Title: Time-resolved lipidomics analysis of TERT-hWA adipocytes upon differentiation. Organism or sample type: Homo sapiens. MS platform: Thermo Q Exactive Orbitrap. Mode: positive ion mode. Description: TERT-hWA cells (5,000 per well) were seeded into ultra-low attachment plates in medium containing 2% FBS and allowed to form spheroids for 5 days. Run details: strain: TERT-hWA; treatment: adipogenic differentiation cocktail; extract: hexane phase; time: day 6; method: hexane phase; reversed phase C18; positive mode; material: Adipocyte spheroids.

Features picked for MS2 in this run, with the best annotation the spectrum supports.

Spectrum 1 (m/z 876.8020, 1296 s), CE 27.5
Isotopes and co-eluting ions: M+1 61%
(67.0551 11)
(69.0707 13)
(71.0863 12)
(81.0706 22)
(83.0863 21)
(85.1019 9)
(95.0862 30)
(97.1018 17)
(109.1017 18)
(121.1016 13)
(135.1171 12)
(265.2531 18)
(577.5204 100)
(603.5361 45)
triacylglycerol; TG 52:2; C55H102O6; [M+NH4]+.
Peak formulas, by exact mass: m/z 603.5361 C39H71O4+ | m/z 577.5204 C37H69O4+ | m/z 265.2531 C18H33O+ | m/z 135.1171 C10H15+ | m/z 121.1016 C9H13+ | m/z 109.1017 C8H13+ | m/z 97.1018 C7H13+ | m/z 95.0862 C7H11+ | m/z 85.1019 C6H13+ | m/z 83.0863 C6H11+ | m/z 81.0706 C6H9+ | m/z 71.0863 C5H11+ | m/z 69.0707 C5H9+ | m/z 67.0551 C5H7+

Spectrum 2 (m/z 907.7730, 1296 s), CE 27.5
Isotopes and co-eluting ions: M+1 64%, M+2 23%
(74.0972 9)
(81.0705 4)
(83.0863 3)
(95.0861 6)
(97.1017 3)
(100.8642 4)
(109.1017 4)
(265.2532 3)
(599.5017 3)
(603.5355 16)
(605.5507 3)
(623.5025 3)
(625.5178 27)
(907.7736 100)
Likely formula C57H104O6 ([M+Na]+, ion C57H104NaO6+). Likely class: Glycerolipids. (p = 0.90).
Peak formulas, by exact mass: m/z 907.7736 C57H104NaO6+ (precursor) | m/z 625.5178 C39H70NaO4+ | m/z 623.5025 C39H68NaO4+ | m/z 605.5507 C37H74NaO4+ | m/z 599.5017 C37H68NaO4+ | m/z 265.2532 C18H33O+ | m/z 109.1017 C8H13+ | m/z 97.1017 C7H13+ | m/z 95.0861 C7H11+ | m/z 83.0863 C6H11+ | m/z 81.0705 C6H9+

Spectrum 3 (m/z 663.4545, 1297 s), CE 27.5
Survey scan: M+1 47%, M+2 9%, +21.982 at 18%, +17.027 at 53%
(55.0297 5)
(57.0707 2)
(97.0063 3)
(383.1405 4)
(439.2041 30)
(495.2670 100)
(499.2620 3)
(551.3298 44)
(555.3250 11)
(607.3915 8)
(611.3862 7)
Putatively Tris(2,4-di-tert-butylphenyl)phosphate (C42H63O4P, [M+H]+): CC(C)(C)c1ccc(OP(=O)(Oc2ccc(C(C)(C)C)cc2C(C)(C)C)Oc2ccc(C(C)(C)C)cc2C(C)(C)C)c(C(C)(C)C)c1. Compound class: Organic acids and derivatives > Organic phosphoric acids and derivatives.
Peak formulas, by exact mass: m/z 551.3298 C34H48O4P+ | m/z 495.2670 C30H40O4P+ | m/z 439.2041 C26H32O4P+

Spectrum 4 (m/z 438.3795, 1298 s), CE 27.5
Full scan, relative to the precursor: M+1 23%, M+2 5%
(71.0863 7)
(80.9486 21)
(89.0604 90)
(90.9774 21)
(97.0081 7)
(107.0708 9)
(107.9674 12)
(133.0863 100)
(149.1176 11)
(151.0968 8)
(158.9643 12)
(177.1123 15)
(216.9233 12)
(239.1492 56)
Likely formula C23H48O6 ([M+NH4]+, ion C23H52NO6+). Likely class: Organooxygen compounds. (p = 0.90).
Chance of each structure for C23H48O6 [M+NH4]+: 2-[2-[2-[2-(2-tridecoxyethoxy)ethoxy]ethoxy]ethoxy]ethanol, CCCCCCCCCCCCCOCCOCCOCCOCCOCCO: 30% | CCCCCCCCCCCC(C)OCCOCCOCCOCCOCCO (in silico): 7% | not listed: 63%
Peak formulas, by exact mass: m/z 239.1492 C10H23O6+ | m/z 151.0968 C6H15O4+ | m/z 149.1176 C7H17O3+ | m/z 107.0708 C4H11O3+ | m/z 71.0863 C5H11+

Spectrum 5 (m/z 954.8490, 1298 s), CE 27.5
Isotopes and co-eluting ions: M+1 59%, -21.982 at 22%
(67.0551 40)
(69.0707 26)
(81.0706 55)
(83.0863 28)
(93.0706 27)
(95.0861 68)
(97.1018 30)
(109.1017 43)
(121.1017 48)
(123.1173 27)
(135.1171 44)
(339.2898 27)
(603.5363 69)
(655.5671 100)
Lipid: TG 58:5 (C61H108O6, [M+NH4]+).
Peak formulas, by exact mass: m/z 655.5671 C43H75O4+ | m/z 603.5363 C39H71O4+ | m/z 339.2898 C21H39O3+ | m/z 135.1171 C10H15+ | m/z 123.1173 C9H15+ | m/z 121.1017 C9H13+ | m/z 109.1017 C8H13+ | m/z 97.1018 C7H13+ | m/z 95.0861 C7H11+ | m/z 93.0706 C7H9+ | m/z 83.0863 C6H11+ | m/z 81.0706 C6H9+ | m/z 69.0707 C5H9+ | m/z 67.0551 C5H7+

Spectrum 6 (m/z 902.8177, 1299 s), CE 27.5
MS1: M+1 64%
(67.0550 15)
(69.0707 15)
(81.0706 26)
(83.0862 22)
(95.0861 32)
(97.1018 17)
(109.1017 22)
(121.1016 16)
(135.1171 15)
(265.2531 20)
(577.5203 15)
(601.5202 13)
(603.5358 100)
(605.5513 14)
Level 3: TG 54:3 | C57H104O6 | [M+NH4]+.
Peak formulas, by exact mass: m/z 605.5513 C39H73O4+ | m/z 603.5358 C39H71O4+ | m/z 601.5202 C39H69O4+ | m/z 577.5203 C37H69O4+ | m/z 265.2531 C18H33O+ | m/z 135.1171 C10H15+ | m/z 121.1016 C9H13+ | m/z 109.1017 C8H13+ | m/z 97.1018 C7H13+ | m/z 95.0861 C7H11+ | m/z 83.0862 C6H11+ | m/z 81.0706 C6H9+ | m/z 69.0707 C5H9+ | m/z 67.0550 C5H7+

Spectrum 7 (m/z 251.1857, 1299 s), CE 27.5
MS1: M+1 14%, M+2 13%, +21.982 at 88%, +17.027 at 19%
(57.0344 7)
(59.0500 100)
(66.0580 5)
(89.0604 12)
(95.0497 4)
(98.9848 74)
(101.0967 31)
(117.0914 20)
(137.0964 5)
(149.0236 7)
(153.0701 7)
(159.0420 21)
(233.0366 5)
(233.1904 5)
Likely formula C12H26O5 ([M+H]+, ion C12H27O5+). Likely class: Organooxygen compounds. (p = 0.98).
Chance of each structure for C12H26O5 [M+H]+: Tetrapropylene glycol, CC(O)COC(C)COC(C)COC(C)CO: 31% | 1-[2-[2-(2-hydroxypropoxy)propoxy]propoxy]propan-2-ol, CC(O)COCC(C)OCC(C)OCC(C)O: 6% | 3-[3-[3-(3-hydroxypropoxy)propoxy]propoxy]propan-1-ol, OCCCOCCCOCCCOCCCO: 5% | CC(O)COC(C)COCC(C)OCC(C)O: 3% | not listed: 55%
Peak formulas, by exact mass: m/z 137.0964 C9H13O+ | m/z 117.0914 C6H13O2+ | m/z 101.0967 C6H13O+ | m/z 95.0497 C6H7O+ | m/z 89.0604 C4H9O2+ | m/z 59.0500 C3H7O+ | m/z 57.0344 C3H5O+

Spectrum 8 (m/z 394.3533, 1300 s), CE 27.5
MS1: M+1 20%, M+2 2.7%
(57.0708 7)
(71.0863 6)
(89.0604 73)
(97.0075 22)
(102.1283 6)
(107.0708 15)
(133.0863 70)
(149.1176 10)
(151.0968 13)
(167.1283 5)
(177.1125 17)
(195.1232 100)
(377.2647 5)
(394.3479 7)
Likely formula C21H44O5 ([M+NH4]+, ion C21H48NO5+). Likely class: Organooxygen compounds. (p = 0.96).
Chance of each structure for C21H44O5 [M+NH4]+: 2-[2-[2-(2-tridecoxyethoxy)ethoxy]ethoxy]ethanol, CCCCCCCCCCCCCOCCOCCOCCOCCO: 13% | 2-[2-[2-(2-tridecan-7-yloxyethoxy)ethoxy]ethoxy]ethanol, CCCCCCC(CCCCCC)OCCOCCOCCOCCO: 6% | CCCCCCCCCCCC(C)OCCOCCOCCOCCO (in silico): 4% | not listed: 77%
Peak formulas, by exact mass: m/z 195.1232 C8H19O5+ | m/z 151.0968 C6H15O4+ | m/z 149.1176 C7H17O3+ | m/z 107.0708 C4H11O3+ | m/z 71.0863 C5H11+ | m/z 57.0708 C4H9+

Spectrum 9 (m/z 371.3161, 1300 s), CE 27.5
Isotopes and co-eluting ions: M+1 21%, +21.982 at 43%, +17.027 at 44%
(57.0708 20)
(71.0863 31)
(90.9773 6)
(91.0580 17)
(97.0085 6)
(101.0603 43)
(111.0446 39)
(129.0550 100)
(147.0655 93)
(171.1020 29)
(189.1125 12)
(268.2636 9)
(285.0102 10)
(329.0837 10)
C22H42O4, [M+H]+: Di(2-ethylhexyl) adipate or an isomer (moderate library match). CCCCC(CC)COC(=O)CCCCC(=O)OCC(CC)CCCC. Belongs to Lipids and lipid-like molecules / Fatty Acyls.
Peak formulas, by exact mass: m/z 147.0655 C6H11O4+ | m/z 129.0550 C6H9O3+ | m/z 111.0446 C6H7O2+ | m/z 101.0603 C5H9O2+ | m/z 71.0863 C5H11+ | m/z 57.0708 C4H9+

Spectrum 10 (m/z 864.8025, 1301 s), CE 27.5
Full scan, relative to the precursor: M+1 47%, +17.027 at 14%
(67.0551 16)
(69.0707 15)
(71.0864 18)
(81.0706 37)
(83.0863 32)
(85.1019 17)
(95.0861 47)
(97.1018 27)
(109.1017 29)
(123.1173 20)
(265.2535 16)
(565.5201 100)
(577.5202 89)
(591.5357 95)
[M+NH4]+ of TG 51:1, C54H102O6 (rule-based lipid annotation). Only the total of carbons and double bonds is known.
Peak formulas, by exact mass: m/z 591.5357 C38H71O4+ | m/z 577.5202 C37H69O4+ | m/z 565.5201 C36H69O4+ | m/z 265.2535 C18H33O+ | m/z 123.1173 C9H15+ | m/z 109.1017 C8H13+ | m/z 97.1018 C7H13+ | m/z 95.0861 C7H11+ | m/z 85.1019 C6H13+ | m/z 83.0863 C6H11+ | m/z 81.0706 C6H9+ | m/z 71.0864 C5H11+ | m/z 69.0707 C5H9+ | m/z 67.0551 C5H7+

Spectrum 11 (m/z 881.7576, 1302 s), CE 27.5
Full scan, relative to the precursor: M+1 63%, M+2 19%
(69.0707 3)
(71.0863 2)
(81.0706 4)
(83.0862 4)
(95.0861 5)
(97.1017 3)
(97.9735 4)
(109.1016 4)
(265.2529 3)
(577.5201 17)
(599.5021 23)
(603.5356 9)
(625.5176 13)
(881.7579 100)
Likely formula C55H102O6 ([M+Na]+, ion C55H102NaO6+). Likely class: Glycerolipids. (p = 0.93).
Peak formulas, by exact mass: m/z 881.7579 C55H102NaO6+ (precursor) | m/z 625.5176 C39H70NaO4+ | m/z 599.5021 C37H68NaO4+ | m/z 265.2529 C18H33O+ | m/z 109.1016 C8H13+ | m/z 97.1017 C7H13+ | m/z 95.0861 C7H11+ | m/z 83.0862 C6H11+ | m/z 81.0706 C6H9+ | m/z 71.0863 C5H11+ | m/z 69.0707 C5H9+

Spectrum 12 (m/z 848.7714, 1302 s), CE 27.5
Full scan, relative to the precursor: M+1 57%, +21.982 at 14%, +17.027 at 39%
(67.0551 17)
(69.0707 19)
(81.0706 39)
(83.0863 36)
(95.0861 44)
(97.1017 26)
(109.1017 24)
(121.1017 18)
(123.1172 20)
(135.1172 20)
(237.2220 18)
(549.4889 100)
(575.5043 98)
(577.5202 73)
Lipid: TG 50:2 (C53H98O6, [M+NH4]+).
Peak formulas, by exact mass: m/z 577.5202 C37H69O4+ | m/z 575.5043 C37H67O4+ | m/z 549.4889 C35H65O4+ | m/z 237.2220 C16H29O+ | m/z 135.1172 C10H15+ | m/z 123.1172 C9H15+ | m/z 121.1017 C9H13+ | m/z 109.1017 C8H13+ | m/z 97.1017 C7H13+ | m/z 95.0861 C7H11+ | m/z 83.0863 C6H11+ | m/z 81.0706 C6H9+ | m/z 69.0707 C5H9+ | m/z 67.0551 C5H7+

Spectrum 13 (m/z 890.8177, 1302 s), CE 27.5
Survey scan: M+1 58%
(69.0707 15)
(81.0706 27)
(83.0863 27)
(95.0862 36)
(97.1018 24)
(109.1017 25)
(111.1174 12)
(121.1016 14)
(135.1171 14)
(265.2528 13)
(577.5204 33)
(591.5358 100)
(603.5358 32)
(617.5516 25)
Lipid: TG 53:2 (C56H104O6, [M+NH4]+). Sum composition; the individual chains are not resolved.
Peak formulas, by exact mass: m/z 617.5516 C40H73O4+ | m/z 603.5358 C39H71O4+ | m/z 591.5358 C38H71O4+ | m/z 577.5204 C37H69O4+ | m/z 265.2528 C18H33O+ | m/z 135.1171 C10H15+ | m/z 121.1016 C9H13+ | m/z 111.1174 C8H15+ | m/z 109.1017 C8H13+ | m/z 97.1018 C7H13+ | m/z 95.0862 C7H11+ | m/z 83.0863 C6H11+ | m/z 81.0706 C6H9+ | m/z 69.0707 C5H9+

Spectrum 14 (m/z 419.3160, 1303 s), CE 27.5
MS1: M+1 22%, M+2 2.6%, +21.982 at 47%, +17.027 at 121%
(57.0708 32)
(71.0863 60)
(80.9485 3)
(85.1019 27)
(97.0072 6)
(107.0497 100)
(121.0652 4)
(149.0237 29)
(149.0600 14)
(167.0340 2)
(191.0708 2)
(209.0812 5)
Likely formula C26H42O4 ([M+H]+, ion C26H43O4+). (p = 0.98).
Peak formulas, by exact mass: m/z 209.0812 C11H13O4+ | m/z 149.0600 C9H9O2+ | m/z 149.0237 C8H5O3+ | m/z 121.0652 C8H9O+ | m/z 107.0497 C7H7O+ | m/z 85.1019 C6H13+ | m/z 71.0863 C5H11+ | m/z 57.0708 C4H9+

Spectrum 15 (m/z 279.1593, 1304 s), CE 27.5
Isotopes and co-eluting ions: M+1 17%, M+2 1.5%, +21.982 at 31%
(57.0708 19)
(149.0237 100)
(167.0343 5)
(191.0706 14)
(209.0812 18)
Likely formula C16H22O4 ([M+H]+, ion C16H23O4+). Likely class: Benzene and substituted derivatives. (p = 0.96).
Chance of each structure for C16H22O4 [M+H]+: 2-O-pentan-2-yl 1-O-propyl benzene-1,2-dicarboxylate, CCCOC(=O)c1ccccc1C(=O)OC(C)CCC: 6% | Dibutyl phthalate, CCCCOC(=O)c1ccccc1C(=O)OCCCC: 4% | Diisobutyl phthalate, CC(C)COC(=O)c1ccccc1C(=O)OCC(C)C: 3% | not listed: 87%
Peak formulas, by exact mass: m/z 209.0812 C11H13O4+ (C5H10 lost) | m/z 191.0706 C11H11O3+ (C5H12O lost) | m/z 167.0343 C8H7O4+ | m/z 149.0237 C8H5O3+ | m/z 57.0708 C4H9+

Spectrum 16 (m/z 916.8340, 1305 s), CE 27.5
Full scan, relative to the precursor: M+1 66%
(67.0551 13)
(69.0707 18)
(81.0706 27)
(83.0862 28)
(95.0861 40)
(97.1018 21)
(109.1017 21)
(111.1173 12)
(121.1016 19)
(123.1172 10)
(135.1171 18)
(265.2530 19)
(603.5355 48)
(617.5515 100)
[M+NH4]+ of TG 55:3, C58H106O6 (rule-based lipid annotation).
Peak formulas, by exact mass: m/z 617.5515 C40H73O4+ | m/z 603.5355 C39H71O4+ | m/z 265.2530 C18H33O+ | m/z 135.1171 C10H15+ | m/z 123.1172 C9H15+ | m/z 121.1016 C9H13+ | m/z 111.1173 C8H15+ | m/z 109.1017 C8H13+ | m/z 97.1018 C7H13+ | m/z 95.0861 C7H11+ | m/z 83.0862 C6H11+ | m/z 81.0706 C6H9+ | m/z 69.0707 C5H9+ | m/z 67.0551 C5H7+

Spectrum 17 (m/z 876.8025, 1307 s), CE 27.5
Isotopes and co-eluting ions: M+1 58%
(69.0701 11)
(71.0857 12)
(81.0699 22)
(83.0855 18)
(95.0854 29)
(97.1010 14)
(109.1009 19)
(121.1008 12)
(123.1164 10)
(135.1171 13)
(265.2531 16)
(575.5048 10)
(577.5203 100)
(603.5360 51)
triacylglycerol; TG 52:2; C55H102O6; [M+NH4]+.
Peak formulas, by exact mass: m/z 603.5360 C39H71O4+ | m/z 577.5203 C37H69O4+ | m/z 575.5048 C37H67O4+ | m/z 265.2531 C18H33O+ | m/z 135.1171 C10H15+ | m/z 123.1164 C9H15+ | m/z 121.1008 C9H13+ | m/z 109.1009 C8H13+ | m/z 97.1010 C7H13+ | m/z 95.0854 C7H11+ | m/z 83.0855 C6H11+ | m/z 81.0699 C6H9+ | m/z 71.0857 C5H11+ | m/z 69.0701 C5H9+

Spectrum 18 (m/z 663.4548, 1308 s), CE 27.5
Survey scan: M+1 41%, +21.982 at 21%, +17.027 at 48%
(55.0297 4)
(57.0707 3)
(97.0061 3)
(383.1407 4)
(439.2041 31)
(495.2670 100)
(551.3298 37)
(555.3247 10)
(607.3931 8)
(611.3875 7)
Tris(2,4-di-tert-butylphenyl)phosphate, C42H63O4P, [M+H]+, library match (level 2). SMILES CC(C)(C)c1ccc(OP(=O)(Oc2ccc(C(C)(C)C)cc2C(C)(C)C)Oc2ccc(C(C)(C)C)cc2C(C)(C)C)c(C(C)(C)C)c1. Compound class: Organic phosphoric acids and derivatives.
Peak formulas, by exact mass: m/z 607.3931 C38H56O4P+ (C4H8 lost) | m/z 551.3298 C34H48O4P+ | m/z 495.2670 C30H40O4P+ | m/z 439.2041 C26H32O4P+

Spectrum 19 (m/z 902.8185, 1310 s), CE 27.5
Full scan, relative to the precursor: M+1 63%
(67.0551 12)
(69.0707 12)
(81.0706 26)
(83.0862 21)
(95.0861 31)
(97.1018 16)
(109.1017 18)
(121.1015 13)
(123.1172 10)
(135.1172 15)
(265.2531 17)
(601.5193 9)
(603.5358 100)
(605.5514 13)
[M+NH4]+ of TG 54:3, C57H104O6 (rule-based lipid annotation).
Peak formulas, by exact mass: m/z 605.5514 C39H73O4+ | m/z 603.5358 C39H71O4+ | m/z 265.2531 C18H33O+ | m/z 135.1172 C10H15+ | m/z 123.1172 C9H15+ | m/z 121.1015 C9H13+ | m/z 109.1017 C8H13+ | m/z 97.1018 C7H13+ | m/z 95.0861 C7H11+ | m/z 83.0862 C6H11+ | m/z 81.0706 C6H9+ | m/z 69.0707 C5H9+ | m/z 67.0551 C5H7+

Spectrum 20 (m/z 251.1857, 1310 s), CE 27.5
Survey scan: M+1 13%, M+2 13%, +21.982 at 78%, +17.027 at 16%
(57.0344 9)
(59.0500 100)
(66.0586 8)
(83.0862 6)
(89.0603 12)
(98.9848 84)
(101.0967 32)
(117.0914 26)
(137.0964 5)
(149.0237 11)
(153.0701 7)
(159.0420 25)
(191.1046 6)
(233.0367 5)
Likely formula C12H26O5 ([M+H]+, ion C12H27O5+). Likely class: Organooxygen compounds. (p = 0.98).
Chance of each structure for C12H26O5 [M+H]+: Tetrapropylene glycol, CC(O)COC(C)COC(C)COC(C)CO: 31% | 1-[2-[2-(2-hydroxypropoxy)propoxy]propoxy]propan-2-ol, CC(O)COCC(C)OCC(C)OCC(C)O: 6% | 3-[3-[3-(3-hydroxypropoxy)propoxy]propoxy]propan-1-ol, OCCCOCCCOCCCOCCCO: 5% | CC(O)COC(C)COCC(C)OCC(C)O: 3% | not listed: 55%
Peak formulas, by exact mass: m/z 137.0964 C9H13O+ | m/z 117.0914 C6H13O2+ | m/z 101.0967 C6H13O+ | m/z 89.0603 C4H9O2+ | m/z 83.0862 C6H11+ | m/z 59.0500 C3H7O+ | m/z 57.0344 C3H5O+

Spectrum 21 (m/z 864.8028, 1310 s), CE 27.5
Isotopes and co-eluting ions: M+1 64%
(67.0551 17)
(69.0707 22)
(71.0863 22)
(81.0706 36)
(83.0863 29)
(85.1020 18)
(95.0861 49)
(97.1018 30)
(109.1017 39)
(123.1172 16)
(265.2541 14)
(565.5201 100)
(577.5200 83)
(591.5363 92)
Lipid: TG 51:1 (C54H102O6, [M+NH4]+).
Peak formulas, by exact mass: m/z 591.5363 C38H71O4+ | m/z 577.5200 C37H69O4+ | m/z 565.5201 C36H69O4+ | m/z 265.2541 C18H33O+ | m/z 123.1172 C9H15+ | m/z 109.1017 C8H13+ | m/z 97.1018 C7H13+ | m/z 95.0861 C7H11+ | m/z 85.1020 C6H13+ | m/z 83.0863 C6H11+ | m/z 81.0706 C6H9+ | m/z 71.0863 C5H11+ | m/z 69.0707 C5H9+ | m/z 67.0551 C5H7+

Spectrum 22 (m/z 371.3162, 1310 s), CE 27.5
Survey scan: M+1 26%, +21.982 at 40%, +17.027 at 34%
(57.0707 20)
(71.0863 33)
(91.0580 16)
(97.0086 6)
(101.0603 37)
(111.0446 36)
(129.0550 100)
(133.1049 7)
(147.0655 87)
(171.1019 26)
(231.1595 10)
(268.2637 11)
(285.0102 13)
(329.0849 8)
[M+H]+ of C22H42O4. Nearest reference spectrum Di(2-ethylhexyl) adipate, CCC(CCCC)COC(=O)CCCCC(=O)OCC(CC)CCCC; the fit is partial, so an isomer is as likely. Compound class: Fatty Acyls.
Peak formulas, by exact mass: m/z 147.0655 C6H11O4+ | m/z 129.0550 C6H9O3+ | m/z 111.0446 C6H7O2+ | m/z 101.0603 C5H9O2+ | m/z 71.0863 C5H11+ | m/z 57.0707 C4H9+

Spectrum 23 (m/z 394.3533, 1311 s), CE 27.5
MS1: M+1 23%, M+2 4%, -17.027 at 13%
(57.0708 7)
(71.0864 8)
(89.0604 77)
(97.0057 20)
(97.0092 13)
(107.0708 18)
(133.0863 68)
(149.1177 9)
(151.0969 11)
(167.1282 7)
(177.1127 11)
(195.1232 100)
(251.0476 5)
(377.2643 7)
Likely formula C21H44O5 ([M+NH4]+, ion C21H48NO5+). Likely class: Organooxygen compounds. (p = 0.95).
Chance of each structure for C21H44O5 [M+NH4]+: 2-[2-[2-(2-tridecoxyethoxy)ethoxy]ethoxy]ethanol, CCCCCCCCCCCCCOCCOCCOCCOCCO: 13% | 2-[2-[2-(2-tridecan-7-yloxyethoxy)ethoxy]ethoxy]ethanol, CCCCCCC(CCCCCC)OCCOCCOCCOCCO: 6% | CCCCCCCCCCCC(C)OCCOCCOCCOCCO (in silico): 4% | not listed: 77%
Peak formulas, by exact mass: m/z 195.1232 C8H19O5+ | m/z 151.0969 C6H15O4+ | m/z 149.1177 C7H17O3+ | m/z 107.0708 C4H11O3+ | m/z 71.0864 C5H11+ | m/z 57.0708 C4H9+

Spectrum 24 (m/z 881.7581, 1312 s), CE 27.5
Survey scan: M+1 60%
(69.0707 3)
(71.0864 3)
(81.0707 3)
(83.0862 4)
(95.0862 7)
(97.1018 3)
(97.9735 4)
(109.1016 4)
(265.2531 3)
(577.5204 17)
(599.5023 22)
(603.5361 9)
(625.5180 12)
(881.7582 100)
Likely formula C55H102O6 ([M+Na]+, ion C55H102NaO6+). Likely class: Glycerolipids. (p = 0.91).
Peak formulas, by exact mass: m/z 881.7582 C55H102NaO6+ (precursor) | m/z 625.5180 C39H70NaO4+ | m/z 599.5023 C37H68NaO4+ | m/z 265.2531 C18H33O+ | m/z 109.1016 C8H13+ | m/z 97.1018 C7H13+ | m/z 95.0862 C7H11+ | m/z 83.0862 C6H11+ | m/z 81.0707 C6H9+ | m/z 71.0864 C5H11+ | m/z 69.0707 C5H9+

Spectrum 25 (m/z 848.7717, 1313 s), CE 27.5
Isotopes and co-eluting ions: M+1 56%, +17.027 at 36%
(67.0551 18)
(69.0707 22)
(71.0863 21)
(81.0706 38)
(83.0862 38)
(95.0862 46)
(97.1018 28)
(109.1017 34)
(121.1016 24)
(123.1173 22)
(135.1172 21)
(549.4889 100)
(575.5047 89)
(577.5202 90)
[M+NH4]+ of TG 50:2, C53H98O6 (rule-based lipid annotation).
Peak formulas, by exact mass: m/z 577.5202 C37H69O4+ | m/z 575.5047 C37H67O4+ | m/z 549.4889 C35H65O4+ | m/z 135.1172 C10H15+ | m/z 123.1173 C9H15+ | m/z 121.1016 C9H13+ | m/z 109.1017 C8H13+ | m/z 97.1018 C7H13+ | m/z 95.0862 C7H11+ | m/z 83.0862 C6H11+ | m/z 81.0706 C6H9+ | m/z 71.0863 C5H11+ | m/z 69.0707 C5H9+ | m/z 67.0551 C5H7+

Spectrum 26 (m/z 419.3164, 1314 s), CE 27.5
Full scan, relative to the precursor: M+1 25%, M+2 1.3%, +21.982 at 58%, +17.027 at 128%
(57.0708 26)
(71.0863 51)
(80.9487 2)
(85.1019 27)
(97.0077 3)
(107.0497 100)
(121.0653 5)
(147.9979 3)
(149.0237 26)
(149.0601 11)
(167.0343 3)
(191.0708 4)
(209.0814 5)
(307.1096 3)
Likely formula C26H42O4 ([M+H]+, ion C26H43O4+). (p = 0.98).
Peak formulas, by exact mass: m/z 209.0814 C11H13O4+ | m/z 191.0708 C11H11O3+ | m/z 149.0601 C9H9O2+ | m/z 149.0237 C8H5O3+ | m/z 121.0653 C8H9O+ | m/z 107.0497 C7H7O+ | m/z 85.1019 C6H13+ | m/z 71.0863 C5H11+ | m/z 57.0708 C4H9+

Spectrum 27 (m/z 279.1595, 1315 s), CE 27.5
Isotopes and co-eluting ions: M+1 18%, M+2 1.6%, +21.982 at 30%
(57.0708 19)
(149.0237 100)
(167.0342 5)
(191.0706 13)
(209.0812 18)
Likely formula C16H22O4 ([M+H]+, ion C16H23O4+). Likely class: Benzene and substituted derivatives. (p = 0.96).
Chance of each structure for C16H22O4 [M+H]+: 2-O-pentan-2-yl 1-O-propyl benzene-1,2-dicarboxylate, CCCOC(=O)c1ccccc1C(=O)OC(C)CCC: 6% | Dibutyl phthalate, CCCCOC(=O)c1ccccc1C(=O)OCCCC: 4% | Diisobutyl phthalate, CC(C)COC(=O)c1ccccc1C(=O)OCC(C)C: 3% | not listed: 87%
Peak formulas, by exact mass: m/z 209.0812 C11H13O4+ (C5H10 lost) | m/z 191.0706 C11H11O3+ (C5H12O lost) | m/z 167.0342 C8H7O4+ | m/z 149.0237 C8H5O3+ | m/z 57.0708 C4H9+

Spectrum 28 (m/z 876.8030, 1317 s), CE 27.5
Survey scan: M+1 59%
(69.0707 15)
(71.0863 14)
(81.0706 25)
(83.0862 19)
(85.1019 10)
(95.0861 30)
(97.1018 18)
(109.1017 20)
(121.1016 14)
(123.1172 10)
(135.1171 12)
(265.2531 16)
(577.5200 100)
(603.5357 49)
[M+NH4]+ of TG 52:2, C55H102O6 (rule-based lipid annotation).
Peak formulas, by exact mass: m/z 603.5357 C39H71O4+ | m/z 577.5200 C37H69O4+ | m/z 265.2531 C18H33O+ | m/z 135.1171 C10H15+ | m/z 123.1172 C9H15+ | m/z 121.1016 C9H13+ | m/z 109.1017 C8H13+ | m/z 97.1018 C7H13+ | m/z 95.0861 C7H11+ | m/z 85.1019 C6H13+ | m/z 83.0862 C6H11+ | m/z 81.0706 C6H9+ | m/z 71.0863 C5H11+ | m/z 69.0707 C5H9+

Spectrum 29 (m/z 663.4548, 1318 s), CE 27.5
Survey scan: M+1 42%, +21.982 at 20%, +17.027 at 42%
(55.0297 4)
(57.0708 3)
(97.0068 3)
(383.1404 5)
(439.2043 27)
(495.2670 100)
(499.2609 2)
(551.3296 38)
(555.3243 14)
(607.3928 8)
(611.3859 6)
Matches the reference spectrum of Tris(2,4-di-tert-butylphenyl)phosphate. Formula C42H63O4P, ion [M+H]+, structure CC(C)(C)c1ccc(OP(=O)(Oc2ccc(C(C)(C)C)cc2C(C)(C)C)Oc2ccc(C(C)(C)C)cc2C(C)(C)C)c(C(C)(C)C)c1. (Organic acids and derivatives / Organic phosphoric acids and derivatives).
Peak formulas, by exact mass: m/z 607.3928 C38H56O4P+ (C4H8 lost) | m/z 551.3296 C34H48O4P+ | m/z 495.2670 C30H40O4P+ | m/z 439.2043 C26H32O4P+

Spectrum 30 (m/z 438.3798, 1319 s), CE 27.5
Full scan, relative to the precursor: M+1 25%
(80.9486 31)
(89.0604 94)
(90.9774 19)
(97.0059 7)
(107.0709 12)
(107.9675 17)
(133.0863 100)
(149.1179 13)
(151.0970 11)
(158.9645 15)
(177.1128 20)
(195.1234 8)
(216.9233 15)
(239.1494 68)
Likely formula C23H48O6 ([M+NH4]+, ion C23H52NO6+). Likely class: Organooxygen compounds. (p = 0.90).
Chance of each structure for C23H48O6 [M+NH4]+: 2-[2-[2-[2-(2-tridecoxyethoxy)ethoxy]ethoxy]ethoxy]ethanol, CCCCCCCCCCCCCOCCOCCOCCOCCOCCO: 30% | CCCCCCCCCCCC(C)OCCOCCOCCOCCOCCO (in silico): 7% | not listed: 63%
Peak formulas, by exact mass: m/z 239.1494 C10H23O6+ | m/z 195.1234 C8H19O5+ | m/z 151.0970 C6H15O4+ | m/z 149.1179 C7H17O3+ | m/z 107.0709 C4H11O3+

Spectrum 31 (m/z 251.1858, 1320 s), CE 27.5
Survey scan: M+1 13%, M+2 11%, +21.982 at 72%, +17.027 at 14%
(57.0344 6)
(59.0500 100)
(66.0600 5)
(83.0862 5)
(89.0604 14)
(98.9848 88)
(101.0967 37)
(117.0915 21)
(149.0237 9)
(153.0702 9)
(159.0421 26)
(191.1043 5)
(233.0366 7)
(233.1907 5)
Likely formula C12H26O5 ([M+H]+, ion C12H27O5+). Likely class: Organooxygen compounds. (p = 0.98).
Chance of each structure for C12H26O5 [M+H]+: Tetrapropylene glycol, CC(O)COC(C)COC(C)COC(C)CO: 31% | 1-[2-[2-(2-hydroxypropoxy)propoxy]propoxy]propan-2-ol, CC(O)COCC(C)OCC(C)OCC(C)O: 6% | 3-[3-[3-(3-hydroxypropoxy)propoxy]propoxy]propan-1-ol, OCCCOCCCOCCCOCCCO: 5% | CC(O)COC(C)COCC(C)OCC(C)O: 3% | not listed: 55%
Peak formulas, by exact mass: m/z 117.0915 C6H13O2+ | m/z 101.0967 C6H13O+ | m/z 89.0604 C4H9O2+ | m/z 83.0862 C6H11+ | m/z 59.0500 C3H7O+ | m/z 57.0344 C3H5O+

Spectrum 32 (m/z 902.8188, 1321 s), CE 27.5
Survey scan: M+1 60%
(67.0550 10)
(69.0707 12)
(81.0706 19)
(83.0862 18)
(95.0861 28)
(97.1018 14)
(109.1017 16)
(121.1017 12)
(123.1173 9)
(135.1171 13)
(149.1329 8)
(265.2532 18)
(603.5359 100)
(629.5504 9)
Lipid: TG 54:3 (C57H104O6, [M+NH4]+). Only the total of carbons and double bonds is known.
Peak formulas, by exact mass: m/z 603.5359 C39H71O4+ | m/z 265.2532 C18H33O+ | m/z 149.1329 C11H17+ | m/z 135.1171 C10H15+ | m/z 123.1173 C9H15+ | m/z 121.1017 C9H13+ | m/z 109.1017 C8H13+ | m/z 97.1018 C7H13+ | m/z 95.0861 C7H11+ | m/z 83.0862 C6H11+ | m/z 81.0706 C6H9+ | m/z 69.0707 C5H9+ | m/z 67.0550 C5H7+

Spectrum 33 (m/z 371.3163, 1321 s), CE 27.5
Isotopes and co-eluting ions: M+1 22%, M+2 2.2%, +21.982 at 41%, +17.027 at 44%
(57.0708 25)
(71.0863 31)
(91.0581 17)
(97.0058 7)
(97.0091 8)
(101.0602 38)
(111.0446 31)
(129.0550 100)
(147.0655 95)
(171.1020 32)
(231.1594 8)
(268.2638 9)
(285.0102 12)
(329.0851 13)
C22H42O4, [M+H]+: Di(2-ethylhexyl) adipate or an isomer (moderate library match). CCCCC(CC)COC(=O)CCCCC(=O)OCC(CC)CCCC. Class: Fatty Acyls.
Peak formulas, by exact mass: m/z 147.0655 C6H11O4+ | m/z 129.0550 C6H9O3+ | m/z 111.0446 C6H7O2+ | m/z 101.0602 C5H9O2+ | m/z 71.0863 C5H11+ | m/z 57.0708 C4H9+
